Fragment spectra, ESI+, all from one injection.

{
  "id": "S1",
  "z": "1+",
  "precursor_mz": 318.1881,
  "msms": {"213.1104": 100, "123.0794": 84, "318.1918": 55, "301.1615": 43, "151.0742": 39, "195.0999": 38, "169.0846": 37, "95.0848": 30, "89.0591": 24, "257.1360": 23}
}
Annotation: No annotation. Eluted at 216 s.

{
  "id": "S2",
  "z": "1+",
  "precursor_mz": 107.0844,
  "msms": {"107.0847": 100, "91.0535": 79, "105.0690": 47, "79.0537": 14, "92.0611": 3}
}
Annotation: Composition C8H11+; not identified further. Eluted at 268 s.
Assigned peaks: 79.0537 C6H7+; 91.0535 C7H7+; 107.0847 C8H11+ (precursor)
Chance of each structure for C8H12O [M+H-H2O]+: 2,5-dimethylcyclohexa-2,4-dien-1-ol, CC1=CC=C(C)C(O)C1: 7%; 1,5-dimethylcyclohexa-2,4-dien-1-ol, CC1=CC=CC(C)(O)C1: 6%; 1,4-dimethylcyclohexa-2,4-dien-1-ol, CC1=CCC(C)(O)C=C1: 5%; not listed: 82%

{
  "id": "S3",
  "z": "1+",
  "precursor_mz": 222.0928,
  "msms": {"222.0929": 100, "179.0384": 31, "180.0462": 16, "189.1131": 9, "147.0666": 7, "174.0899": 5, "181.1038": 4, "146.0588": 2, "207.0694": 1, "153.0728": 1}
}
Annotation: Ion C12H16NOS+, likely [M+H]+ of C12H15NOS; structure open. Eluted at 219 s.
Assigned peaks: 146.0588 C9H8NO+; 147.0666 C9H9NO+•; 174.0899 C11H12NO+; 179.0384 C9H9NOS+•; 180.0462 C9H10NOS+; 189.1131 C12H15NO+•; 222.0929 C12H16NOS+ (precursor)

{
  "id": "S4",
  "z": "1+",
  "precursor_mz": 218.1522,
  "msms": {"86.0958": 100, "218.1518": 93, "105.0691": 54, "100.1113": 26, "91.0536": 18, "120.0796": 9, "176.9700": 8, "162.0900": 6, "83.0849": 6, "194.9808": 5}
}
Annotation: Composition C14H20NO+; not identified further. Eluted at 262 s.
Assigned peaks: 83.0849 C6H11+; 86.0958 C5H12N+; 91.0536 C7H7+; 100.1113 C6H14N+; 105.0691 C8H9+; 120.0796 C8H10N+; 162.0900 C10H12NO+; 218.1518 C14H20NO+ (precursor)

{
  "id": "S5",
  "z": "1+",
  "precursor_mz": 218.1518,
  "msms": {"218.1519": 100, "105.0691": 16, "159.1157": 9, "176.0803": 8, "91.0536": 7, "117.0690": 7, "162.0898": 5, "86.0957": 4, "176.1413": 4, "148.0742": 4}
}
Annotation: Composition C14H20NO+; not identified further. Eluted at 228 s.
Assigned peaks: 86.0957 C5H12N+; 91.0536 C7H7+; 105.0691 C8H9+; 117.0690 C9H9+; 148.0742 C9H10NO+; 159.1157 C12H15+; 162.0898 C10H12NO+; 176.1413 C12H18N+; 218.1519 C14H20NO+ (precursor)

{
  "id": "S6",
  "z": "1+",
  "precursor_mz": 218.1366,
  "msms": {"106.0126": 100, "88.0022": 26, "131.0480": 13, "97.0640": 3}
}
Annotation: Composition C10H20NO4+; not identified further. Eluted at 238 s.
Assigned peaks: 88.0022 C2H2NO3+; 106.0126 C2H4NO4+

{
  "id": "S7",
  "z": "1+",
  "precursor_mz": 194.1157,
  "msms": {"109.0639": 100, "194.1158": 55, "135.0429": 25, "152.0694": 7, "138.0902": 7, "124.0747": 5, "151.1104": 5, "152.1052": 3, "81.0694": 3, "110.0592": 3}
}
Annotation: Composition C11H16NO2+; not identified further. Eluted at 223 s.
Assigned peaks: 109.0639 C7H9O+; 124.0747 C7H10NO+; 135.0429 C8H7O2+; 138.0902 C8H12NO+; 151.1104 C10H15O+; 152.0694 C8H10NO2+; 194.1158 C11H16NO2+ (precursor)

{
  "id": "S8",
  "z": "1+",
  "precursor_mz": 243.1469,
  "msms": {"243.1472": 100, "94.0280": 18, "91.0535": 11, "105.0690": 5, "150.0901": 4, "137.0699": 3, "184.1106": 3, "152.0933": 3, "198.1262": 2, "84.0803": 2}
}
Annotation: Composition C15H19N2O+; not identified further. Eluted at 209 s.
Assigned peaks: 84.0803 C5H10N+; 91.0535 C7H7+; 94.0280 C5H4NO+; 105.0690 C8H9+; 137.0699 C7H9N2O+; 150.0901 C9H12NO+; 152.0933 C8H12N2O+•; 184.1106 C13H14N+; 198.1262 C14H16N+; 243.1472 C15H19N2O+ (precursor)

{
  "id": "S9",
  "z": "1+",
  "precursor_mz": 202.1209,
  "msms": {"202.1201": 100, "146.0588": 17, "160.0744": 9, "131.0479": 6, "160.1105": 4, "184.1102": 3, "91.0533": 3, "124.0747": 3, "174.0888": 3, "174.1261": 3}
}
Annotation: Composition C13H16NO+; not identified further. Eluted at 217 s.
Assigned peaks: 91.0533 C7H7+; 124.0747 C7H10NO+; 131.0479 C9H7O+; 146.0588 C9H8NO+; 160.0744 C10H10NO+; 160.1105 C11H14N+; 174.1261 C12H16N+; 184.1102 C13H14N+; 202.1201 C13H16NO+ (precursor)

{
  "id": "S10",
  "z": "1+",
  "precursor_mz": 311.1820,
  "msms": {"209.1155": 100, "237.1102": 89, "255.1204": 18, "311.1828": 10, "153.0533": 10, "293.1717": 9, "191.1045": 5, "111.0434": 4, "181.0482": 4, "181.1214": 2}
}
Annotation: Ion formula probably C17H27O5+. Eluted at 251 s.
Assigned peaks: 111.0434 C6H7O2+; 153.0533 C8H9O3+; 191.1045 C12H15O2+; 209.1155 C12H17O3+; 237.1102 C13H17O4+; 255.1204 C13H19O5+; 293.1717 C17H25O4+; 311.1828 C17H27O5+ (precursor)

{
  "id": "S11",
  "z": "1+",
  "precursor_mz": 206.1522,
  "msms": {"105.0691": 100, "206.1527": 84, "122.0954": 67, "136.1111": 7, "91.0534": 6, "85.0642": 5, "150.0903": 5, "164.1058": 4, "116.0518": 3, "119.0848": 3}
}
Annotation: Ion C13H20NO+, likely [M+H]+ of C13H19NO; structure open. Likely class: Fatty Acyls. Eluted at 214 s.
Assigned peaks: 85.0642 C5H9O+; 91.0534 C7H7+; 105.0691 C8H9+; 122.0954 C8H12N+; 136.1111 C9H14N+; 150.0903 C9H12NO+; 206.1527 C13H20NO+ (precursor)
Chance of each structure for C13H19NO [M+H]+: N-(2-phenylethyl)pentanamide, CCCCC(=O)NCCc1ccccc1: 19%; 3-methyl-n-(2-phenylethyl)butanamide, CC(C)CC(=O)NCCc1ccccc1: 19%; 2-Methylbutyric acid 2-phenylethylamide, CCC(C)C(=O)NCCc1ccccc1: 3%; not listed: 59%

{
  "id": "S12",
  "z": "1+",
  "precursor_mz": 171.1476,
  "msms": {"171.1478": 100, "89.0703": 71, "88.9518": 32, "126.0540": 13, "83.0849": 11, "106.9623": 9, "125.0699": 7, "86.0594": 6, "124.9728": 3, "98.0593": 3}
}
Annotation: Ion C9H19N2O+, likely [M+H]+ of C9H18N2O; structure open. Eluted at 247 s.
Assigned peaks: 83.0849 C6H11+; 86.0594 C4H8NO+; 89.0703 C3H9N2O+; 98.0593 C5H8NO+; 171.1478 C9H19N2O+ (precursor)
Chance of each structure for C9H18N2O [M+H]+: 2-amino-N-cyclohexylpropanamide, CC(N)C(=O)NC1CCCCC1: 13%; 1-Cyclohexyl-3-ethylurea, CCNC(=O)NC1CCCCC1: 6%; not listed: 81%

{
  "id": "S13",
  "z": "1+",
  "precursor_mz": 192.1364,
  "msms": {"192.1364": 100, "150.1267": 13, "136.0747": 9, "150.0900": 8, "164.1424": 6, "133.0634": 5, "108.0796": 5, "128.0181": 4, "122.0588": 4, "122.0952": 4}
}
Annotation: Ion C12H18NO+, likely [M+H]+ of C12H17NO; structure open. Eluted at 232 s.
Assigned peaks: 108.0796 C7H10N+; 122.0588 C7H8NO+; 122.0952 C8H12N+; 133.0634 C9H9O+; 136.0747 C8H10NO+; 150.0900 C9H12NO+; 150.1267 C10H16N+; 164.1424 C11H18N+; 192.1364 C12H18NO+ (precursor)

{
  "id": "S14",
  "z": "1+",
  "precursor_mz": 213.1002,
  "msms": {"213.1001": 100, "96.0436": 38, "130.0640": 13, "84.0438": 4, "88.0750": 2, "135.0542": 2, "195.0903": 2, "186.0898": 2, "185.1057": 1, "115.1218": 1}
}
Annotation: Composition C13H13N2O+; not identified further. Eluted at 210 s.
Assigned peaks: 84.0438 C4H6NO+; 96.0436 C5H6NO+; 130.0640 C9H8N+; 135.0542 C7H7N2O+; 186.0898 C12H12NO+; 195.0903 C13H11N2+; 213.1001 C13H13N2O+ (precursor)

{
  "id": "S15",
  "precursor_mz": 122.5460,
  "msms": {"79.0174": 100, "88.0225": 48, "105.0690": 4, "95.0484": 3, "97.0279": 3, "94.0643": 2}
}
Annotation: No confident match or formula. Eluted at 227 s.

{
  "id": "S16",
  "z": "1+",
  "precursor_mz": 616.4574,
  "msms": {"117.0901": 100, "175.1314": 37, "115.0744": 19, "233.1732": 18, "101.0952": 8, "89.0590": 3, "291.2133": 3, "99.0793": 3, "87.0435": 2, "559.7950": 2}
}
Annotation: PPG (10), CC(O)COC(C)COC(C)COC(C)COC(C)COC(C)COC(C)COC(C)COC(C)COC(C)CO or a close isomer (C30H62O11, [M+NH4]+). Likely class: Organooxygen compounds. Eluted at 259 s.
Assigned peaks: 101.0952 C6H13O+; 115.0744 C6H11O2+; 117.0901 C6H13O2+; 175.1314 C9H19O3+; 233.1732 C12H25O4+
Chance of each structure for C30H62O11 [M+NH4]+: PPG (10), CC(O)COC(C)COC(C)COC(C)COC(C)COC(C)COC(C)COC(C)COC(C)COC(C)CO: 48%; CC(O)COC(C)COC(C)COC(C)COC(C)COCC(C)OCC(C)OCC(C)OCC(C)OCC(C)O: 10%; not listed: 42%

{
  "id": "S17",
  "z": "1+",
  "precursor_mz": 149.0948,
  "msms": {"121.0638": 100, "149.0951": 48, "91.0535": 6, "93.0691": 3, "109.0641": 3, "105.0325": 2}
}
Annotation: Composition C10H13O+; not identified further. Eluted at 201 s.
Assigned peaks: 91.0535 C7H7+; 121.0638 C8H9O+; 149.0951 C10H13O+ (precursor)

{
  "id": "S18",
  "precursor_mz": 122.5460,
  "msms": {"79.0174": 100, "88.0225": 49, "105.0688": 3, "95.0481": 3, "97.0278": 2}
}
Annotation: Unassigned. Eluted at 277 s.

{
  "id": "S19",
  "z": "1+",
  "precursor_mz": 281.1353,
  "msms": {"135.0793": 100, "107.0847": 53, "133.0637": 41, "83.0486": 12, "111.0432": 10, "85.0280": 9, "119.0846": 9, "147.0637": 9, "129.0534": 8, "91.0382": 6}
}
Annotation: Composition C15H21O5+; not identified further. Eluted at 274 s.
Assigned peaks: 83.0486 C5H7O+; 85.0280 C4H5O2+; 91.0382 C3H7O3+; 107.0847 C8H11+; 111.0432 C6H7O2+; 119.0846 C9H11+; 129.0534 C6H9O3+; 133.0637 C9H9O+; 135.0793 C9H11O+; 147.0637 C6H11O4+

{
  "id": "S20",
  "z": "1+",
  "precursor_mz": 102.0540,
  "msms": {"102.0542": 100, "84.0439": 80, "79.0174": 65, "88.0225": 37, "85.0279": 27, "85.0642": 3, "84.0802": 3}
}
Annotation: Ion C4H8NO2+, likely [M+H]+ of C4H7NO2; structure open. Eluted at 249 s.
Assigned peaks: 84.0439 C4H6NO+; 85.0279 C4H5O2+; 102.0542 C4H8NO2+ (precursor)
Chance of each structure: .gamma.-Amino-.beta.-hydroxybutyric acid, NCC(O)CC(=O)O as [M+H-H2O]+: 19%; 4-aminobut-2-enoic acid, NCC=CC(=O)O as [M+H]+: 4%; 3-iminobutanoic acid, CC(=N)CC(=O)O as [M+H]+: 3%; not listed: 74%

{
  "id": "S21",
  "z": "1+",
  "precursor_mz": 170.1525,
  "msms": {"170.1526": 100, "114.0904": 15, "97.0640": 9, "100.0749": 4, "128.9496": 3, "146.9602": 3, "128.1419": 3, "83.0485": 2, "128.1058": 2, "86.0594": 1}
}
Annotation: Ion C10H20NO+, likely [M+H]+ of C10H19NO; structure open. Eluted at 204 s.
Assigned peaks: 83.0485 C5H7O+; 86.0594 C4H8NO+; 97.0640 C6H9O+; 100.0749 C5H10NO+; 114.0904 C6H12NO+; 128.1058 C7H14NO+; 128.1419 C8H18N+; 170.1526 C10H20NO+ (precursor)
Chance of each structure for C10H19NO [M+H]+: N-(2-methylpropyl)hex-2-enamide, CCCC=CC(=O)NCC(C)C: 27%; not listed: 73%

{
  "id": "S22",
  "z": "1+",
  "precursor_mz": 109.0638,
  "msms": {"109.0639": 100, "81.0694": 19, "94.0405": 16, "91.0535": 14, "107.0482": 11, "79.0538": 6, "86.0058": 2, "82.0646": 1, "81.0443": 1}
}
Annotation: Composition C7H9O+; not identified further. Likely class: Phenols. Eluted at 256 s.
Assigned peaks: 79.0538 C6H7+; 81.0694 C6H9+; 91.0535 C7H7+; 94.0405 C6H6O+•; 109.0639 C7H9O+ (precursor)

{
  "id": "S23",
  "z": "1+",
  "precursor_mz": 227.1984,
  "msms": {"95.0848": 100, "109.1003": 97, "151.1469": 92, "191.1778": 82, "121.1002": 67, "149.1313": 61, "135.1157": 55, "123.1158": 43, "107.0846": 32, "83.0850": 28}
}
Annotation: Composition C14H27O2+; not identified further. Eluted at 270 s.
Assigned peaks: 83.0850 C6H11+; 95.0848 C7H11+; 107.0846 C8H11+; 109.1003 C8H13+; 121.1002 C9H13+; 123.1158 C9H15+; 149.1313 C11H17+; 151.1469 C11H19+; 191.1778 C14H23+

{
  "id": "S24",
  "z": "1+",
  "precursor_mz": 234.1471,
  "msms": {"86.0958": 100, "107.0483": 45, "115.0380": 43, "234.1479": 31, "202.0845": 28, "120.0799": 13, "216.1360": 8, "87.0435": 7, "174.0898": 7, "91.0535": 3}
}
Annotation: Composition C14H20NO2+; not identified further. Eluted at 202 s.
Assigned peaks: 86.0958 C5H12N+; 87.0435 C4H7O2+; 107.0483 C7H7O+; 120.0799 C8H10N+; 174.0898 C11H12NO+; 216.1360 C14H18NO+; 234.1479 C14H20NO2+ (precursor)

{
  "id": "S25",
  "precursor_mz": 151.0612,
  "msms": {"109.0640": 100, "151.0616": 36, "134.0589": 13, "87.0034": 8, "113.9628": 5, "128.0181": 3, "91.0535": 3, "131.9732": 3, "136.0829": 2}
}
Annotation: Unknown. Eluted at 256 s.

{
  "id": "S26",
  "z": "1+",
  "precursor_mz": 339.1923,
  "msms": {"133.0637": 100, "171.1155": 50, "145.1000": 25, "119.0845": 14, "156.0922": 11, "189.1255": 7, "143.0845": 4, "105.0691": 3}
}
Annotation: Composition C22H27O3+; not identified further. Likely class: Benzene and substituted derivatives. Eluted at 278 s.
Assigned peaks: 119.0845 C9H11+; 133.0637 C9H9O+; 143.0845 C11H11+; 145.1000 C11H13+; 156.0922 C12H12+•; 171.1155 C13H15+; 189.1255 C13H17O+

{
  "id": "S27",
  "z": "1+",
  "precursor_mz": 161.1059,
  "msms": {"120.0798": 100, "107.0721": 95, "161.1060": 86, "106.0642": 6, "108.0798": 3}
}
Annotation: Composition C10H13N2+; not identified further. Likely class: Organonitrogen compounds. Eluted at 207 s.
Assigned peaks: 106.0642 C7H8N+; 107.0721 C7H9N+•; 120.0798 C8H10N+; 161.1060 C10H13N2+ (precursor)

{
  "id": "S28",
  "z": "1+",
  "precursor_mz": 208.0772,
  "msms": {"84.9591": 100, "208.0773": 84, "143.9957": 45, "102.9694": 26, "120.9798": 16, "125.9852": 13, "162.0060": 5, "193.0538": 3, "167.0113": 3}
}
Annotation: Not annotated. Eluted at 224 s.

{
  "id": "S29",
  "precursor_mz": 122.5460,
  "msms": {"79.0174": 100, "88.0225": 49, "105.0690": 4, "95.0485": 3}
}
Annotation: Unknown. Eluted at 212 s.

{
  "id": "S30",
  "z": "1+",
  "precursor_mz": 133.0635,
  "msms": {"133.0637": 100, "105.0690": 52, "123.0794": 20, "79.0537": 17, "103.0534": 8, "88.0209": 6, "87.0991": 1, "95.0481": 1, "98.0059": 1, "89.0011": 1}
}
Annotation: Composition C9H9O+; not identified further. Likely class: Benzene and substituted derivatives. Eluted at 244 s.
Assigned peaks: 79.0537 C6H7+; 103.0534 C8H7+; 105.0690 C8H9+; 133.0637 C9H9O+ (precursor)

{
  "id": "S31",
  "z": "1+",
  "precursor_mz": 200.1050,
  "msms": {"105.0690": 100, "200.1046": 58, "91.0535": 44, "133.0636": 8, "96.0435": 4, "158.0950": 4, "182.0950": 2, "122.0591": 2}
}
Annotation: Composition C13H14NO+; not identified further. Eluted at 210 s.
Assigned peaks: 91.0535 C7H7+; 105.0690 C8H9+; 133.0636 C9H9O+; 200.1046 C13H14NO+ (precursor)

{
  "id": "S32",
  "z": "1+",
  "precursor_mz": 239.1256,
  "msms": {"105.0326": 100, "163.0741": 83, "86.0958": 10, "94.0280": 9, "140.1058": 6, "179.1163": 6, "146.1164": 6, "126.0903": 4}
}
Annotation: Ion C13H19O4+, likely [M+H]+ of C13H18O4; structure open. Likely class: Benzene and substituted derivatives. Eluted at 203 s.
Assigned peaks: 105.0326 C7H5O+; 163.0741 C10H11O2+

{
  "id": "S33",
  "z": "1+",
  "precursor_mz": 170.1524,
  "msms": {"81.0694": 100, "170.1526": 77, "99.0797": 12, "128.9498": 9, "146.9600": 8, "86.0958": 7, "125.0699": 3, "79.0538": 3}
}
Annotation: Composition C10H20NO+; not identified further. Eluted at 225 s.
Assigned peaks: 81.0694 C6H9+; 86.0958 C5H12N+; 99.0797 C6H11O+; 170.1526 C10H20NO+ (precursor)

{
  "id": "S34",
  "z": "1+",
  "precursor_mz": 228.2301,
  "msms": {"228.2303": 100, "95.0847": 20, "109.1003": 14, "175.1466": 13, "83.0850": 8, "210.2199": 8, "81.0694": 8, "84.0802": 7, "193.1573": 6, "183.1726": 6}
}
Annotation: Ion C14H30NO+, likely [M+H]+ of C14H29NO; structure open. Eluted at 229 s.
Assigned peaks: 81.0694 C6H9+; 83.0850 C6H11+; 84.0802 C5H10N+; 95.0847 C7H11+; 109.1003 C8H13+; 183.1726 C12H23O+; 210.2199 C14H28N+; 228.2303 C14H30NO+ (precursor)
Chance of each structure for C14H29NO [M+H]+: 2-aminotetradec-3-en-1-ol, CCCCCCCCCCC=CC(N)CO: 26%; not listed: 74%

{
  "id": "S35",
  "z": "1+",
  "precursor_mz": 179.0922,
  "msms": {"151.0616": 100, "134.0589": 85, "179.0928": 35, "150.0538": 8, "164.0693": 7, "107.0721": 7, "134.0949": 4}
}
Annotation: Not annotated. Eluted at 256 s.

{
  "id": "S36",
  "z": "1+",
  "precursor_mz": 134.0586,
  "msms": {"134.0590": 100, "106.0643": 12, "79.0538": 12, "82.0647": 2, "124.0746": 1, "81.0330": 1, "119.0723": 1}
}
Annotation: Composition C8H8NO+; not identified further. Eluted at 255 s.
Assigned peaks: 79.0538 C6H7+; 81.0330 C5H5O+; 106.0643 C7H8N+; 134.0590 C8H8NO+ (precursor)

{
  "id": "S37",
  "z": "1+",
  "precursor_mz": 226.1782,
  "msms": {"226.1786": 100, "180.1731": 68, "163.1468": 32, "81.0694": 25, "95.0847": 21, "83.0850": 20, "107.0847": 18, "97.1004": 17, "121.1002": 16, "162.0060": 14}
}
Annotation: Level 3: related to the [M+H-H2O]+ ion of Brassylic acid, O=C(O)CCCCCCCCCCCC(=O)O, with +HN -O (-0.9840 Da). That gives C13H24NO2+. The scaffold is a hypothesis. Eluted at 205 s.
Assigned peaks: 81.0694 C6H9+; 83.0850 C6H11+; 95.0847 C7H11+; 97.1004 C7H13+; 107.0847 C8H11+; 121.1002 C9H13+; 163.1468 C12H19+; 180.1731 C12H22N+; 226.1786 C13H24NO2+ (precursor)

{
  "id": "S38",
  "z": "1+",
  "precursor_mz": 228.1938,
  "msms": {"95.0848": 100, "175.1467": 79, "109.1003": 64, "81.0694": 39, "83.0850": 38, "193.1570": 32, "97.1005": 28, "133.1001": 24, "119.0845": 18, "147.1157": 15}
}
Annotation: Composition C13H26NO2+; not identified further. Likely class: Fatty Acyls. Eluted at 224 s.
Assigned peaks: 81.0694 C6H9+; 83.0850 C6H11+; 95.0848 C7H11+; 97.1005 C7H13+; 109.1003 C8H13+; 119.0845 C9H11+; 133.1001 C10H13+; 147.1157 C11H15+; 175.1467 C13H19+; 193.1570 C13H21O+

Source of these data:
Organism or sample type: Homo sapiens
MS platform: Q Exactive
Preparation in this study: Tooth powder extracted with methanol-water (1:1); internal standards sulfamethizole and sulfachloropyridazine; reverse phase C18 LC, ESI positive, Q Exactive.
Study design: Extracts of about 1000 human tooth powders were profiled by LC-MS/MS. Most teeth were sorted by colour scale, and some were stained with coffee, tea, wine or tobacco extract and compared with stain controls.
Material: tooth powder
Clinical group: no disease reported
Method: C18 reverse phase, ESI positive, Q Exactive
Extract: methanol-water (1:1)
Study: phase2 1000 teeth
Keywords: Teeth, Stains
